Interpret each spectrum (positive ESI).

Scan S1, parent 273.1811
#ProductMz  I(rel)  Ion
273.1813  11  C13H25N2O4+ (precursor)
241.1546  12  C12H21N2O3+
231.1704  6  C11H23N2O3+
214.1437  11  C11H20NO3+
213.1597  54  C11H21N2O2+
199.1442  6  C10H19N2O2+
186.0761  16  C8H12NO4+
171.1491  15  C9H19N2O+
154.1226  47  C9H16NO+
153.1387  13  C9H17N2+
144.0655  100  C6H10NO3+
126.0549  4  C6H8NO2+
98.0601  21  C5H8NO+
88.1121  38  C5H14N+
86.0965  4  C5H12N+
84.0445  18  C4H6NO+
Result: Likely formula C13H24N2O4 ([M+H]+, ion C13H25N2O4+). Class: Carboxylic acids and derivatives. Retention 5.3 min.

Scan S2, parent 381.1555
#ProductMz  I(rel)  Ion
381.1566  85  C19H25O8+ (precursor)
363.1433  100  C19H23O7+
349.1381  69
345.1707  42
345.1336  60  C19H21O6+
335.1506  47
331.1246  35
321.1365  31
317.1749  27
317.1392  71  C18H21O5+
303.1249  41
299.1286  47  C18H19O4+
289.1443  37  C17H21O4+
285.1131  27  C17H17O4+
275.1284  38  C16H19O4+
271.1331  46  C17H19O3+
257.1174  47  C16H17O3+
243.1377  32  C16H19O2+
243.1010  27  C15H15O3+
229.1210  40
215.1066  42  C14H15O2+
201.0906  31  C13H13O2+
189.0908  28  C12H13O2+
187.1117  28  C13H15O+
173.0963  31  C12H13O+
157.1011  28  C12H13+
135.0804  27  C9H11O+
109.0650  28  C7H9O+
Result: Likely formula C19H24O8 ([M+H]+, ion C19H25O8+). Retention 5.2 min.

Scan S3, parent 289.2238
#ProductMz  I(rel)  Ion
289.2236  17  C13H29N4O3+ (precursor)
272.1970  11  C13H26N3O3+
257.0921  5
212.1646  12  C12H22NO2+
180.1383  8  C11H18NO+
146.1539  5  C8H20NO+
144.0768  100  C5H10N3O2+
126.0662  5  C5H8N3O+
114.1278  5  C7H16N+
102.0661  4  C3H8N3O+
102.0551  6  C4H8NO2+
84.0446  6  C4H6NO+
Result: Tentative composition C13H29N4O3+. Retention 5.1 min.

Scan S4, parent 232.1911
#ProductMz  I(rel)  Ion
232.1900  76  C12H26NO3+ (precursor)
214.1801  27  C12H24NO2+
197.1171  5
182.1540  14  C11H20NO+
179.1066  6
172.1332  100  C9H18NO2+
165.1275  11  C11H17O+
155.1066  4  C9H15O2+
147.1169  20  C11H15+
145.0495  8
123.1169  6  C9H15+
119.0856  11  C9H11+
117.0548  5  C5H9O3+
105.0699  6  C8H9+
95.0856  11  C7H11+
88.1122  73  C5H14N+
85.0649  8  C5H9O+
85.0286  34  C4H5O2+
81.0701  18  C6H9+
Result: The ion is C12H26NO3+. Retention 5.1 min.

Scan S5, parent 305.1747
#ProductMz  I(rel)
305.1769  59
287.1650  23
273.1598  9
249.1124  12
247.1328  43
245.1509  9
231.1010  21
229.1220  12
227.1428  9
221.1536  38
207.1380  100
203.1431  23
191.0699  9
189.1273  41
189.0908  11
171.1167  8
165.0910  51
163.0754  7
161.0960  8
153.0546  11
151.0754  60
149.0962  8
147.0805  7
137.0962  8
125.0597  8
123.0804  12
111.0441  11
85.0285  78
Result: No confident match or formula. Retention 5.3 min.

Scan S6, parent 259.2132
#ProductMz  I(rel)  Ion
259.2128  90  C12H27N4O2+ (precursor)
242.1863  9  C12H24N3O2+
210.1601  37  C11H20N3O+
200.1644  36  C11H22NO2+
168.1383  100  C10H18NO+
114.1277  23  C7H16N+
114.0662  88  C4H8N3O+
97.1012  6  C7H13+
84.0445  13  C4H6NO+
Result: Likely formula C12H26N4O2 ([M+H]+, ion C12H27N4O2+). Class: Carboxylic acids and derivatives. Retention 5.2 min.

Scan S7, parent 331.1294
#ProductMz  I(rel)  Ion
331.1287  100  C17H19N2O5+ (precursor)
313.1460  2
313.1179  30  C17H17N2O4+
303.1338  6  C16H19N2O4+
299.1384  4
299.1024  4  C16H15N2O4+
296.1185  2
295.1069  6  C17H15N2O3+
285.1507  2
285.1236  17  C16H17N2O3+
275.1393  5  C15H19N2O3+
271.1080  11  C15H15N2O3+
267.1117  5
257.1272  8
257.0913  11  C14H13N2O3+
243.1143  6
239.1161  2
229.1358  2
229.0980  8  C13H13N2O2+
215.1166  3
215.0829  5
201.1011  2
189.0659  6  C10H9N2O2+
170.0817  1  C8H12NO3+
168.0655  2  C8H10NO3+
164.0701  2  C9H10NO2+
162.0550  6  C9H8NO2+
95.0492  1  C6H7O+
Result: The ion is C17H19N2O5+. Retention 5.1 min.

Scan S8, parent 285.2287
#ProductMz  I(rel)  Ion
285.2282  100  C14H29N4O2+ (precursor)
268.2017  4  C14H26N3O2+
267.2179  20  C14H27N4O+
267.1219  3
251.1754  7
226.1800  4  C13H24NO2+
225.1961  3  C13H25N2O+
221.1167  3
208.1696  15  C13H22NO+
207.1017  4
196.1693  4  C12H22NO+
179.1065  3
139.1117  15  C9H15O+
137.0962  3  C9H13O+
135.0805  4  C9H11O+
133.1012  3  C10H13+
129.1134  3  C5H13N4+
121.1012  7  C9H13+
119.0855  3  C9H11+
113.0709  6  C5H9N2O+
112.0870  13  C5H10N3+
111.1169  3  C8H15+
109.1012  3  C8H13+
107.0856  5  C8H11+
97.0647  3  C6H9O+
95.0856  3  C7H11+
93.0699  5  C7H9+
81.0701  16  C6H9+
Result: Tentative composition C14H29N4O2+. Retention 5.2 min.

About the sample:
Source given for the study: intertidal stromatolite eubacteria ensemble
Acquired on: Q Exactive
Sample metadata: setting: marine water; material: pool water (dissolved organic matter); method: C18 reverse phase, positive ESI, Q Exactive; site: S9
Data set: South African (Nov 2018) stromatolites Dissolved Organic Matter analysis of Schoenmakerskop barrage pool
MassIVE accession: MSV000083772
